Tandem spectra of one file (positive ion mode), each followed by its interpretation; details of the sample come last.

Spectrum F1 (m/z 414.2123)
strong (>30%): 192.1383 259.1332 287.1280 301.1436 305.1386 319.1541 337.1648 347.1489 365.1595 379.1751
Composition C20H32NO8+; not identified further. Confidence 1.00. tR 8.2 min.
Fragment ions: 379.1751 = C20H27O7+; 365.1595 = C19H25O7+; 347.1489 = C19H23O6+; 337.1648 = C18H25O6+; 319.1541 = C18H23O5+; 305.1386 = C17H21O5+; 301.1436 = C18H21O4+; 287.1280 = C17H19O4+; 192.1383 = C12H18NO+

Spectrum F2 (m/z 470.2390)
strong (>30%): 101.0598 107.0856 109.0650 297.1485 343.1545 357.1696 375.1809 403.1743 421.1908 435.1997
Composition C23H36NO9+; not identified further. Confidence 1.00. tR 8.2 min.
Fragment ions: 403.1743 = C22H27O7+; 375.1809 = C21H27O6+; 357.1696 = C21H25O5+; 343.1545 = C20H23O5+; 109.0650 = C7H9O+; 107.0856 = C8H11+; 101.0598 = C5H9O2+

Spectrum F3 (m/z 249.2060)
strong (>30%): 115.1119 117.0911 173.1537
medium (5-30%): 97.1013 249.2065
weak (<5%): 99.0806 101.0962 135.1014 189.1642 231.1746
Composition C13H29O4+; not identified further. Confidence 1.00. tR 8.2 min.
Fragment ions: 249.2065 = C13H29O4+ precursor; 173.1537 = C10H21O2+; 117.0911 = C6H13O2+; 115.1119 = C7H15O+; 101.0962 = C6H13O+; 97.1013 = C7H13+

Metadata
Source given for the study: environmental samples
MS platform: Q Exactive
Preparation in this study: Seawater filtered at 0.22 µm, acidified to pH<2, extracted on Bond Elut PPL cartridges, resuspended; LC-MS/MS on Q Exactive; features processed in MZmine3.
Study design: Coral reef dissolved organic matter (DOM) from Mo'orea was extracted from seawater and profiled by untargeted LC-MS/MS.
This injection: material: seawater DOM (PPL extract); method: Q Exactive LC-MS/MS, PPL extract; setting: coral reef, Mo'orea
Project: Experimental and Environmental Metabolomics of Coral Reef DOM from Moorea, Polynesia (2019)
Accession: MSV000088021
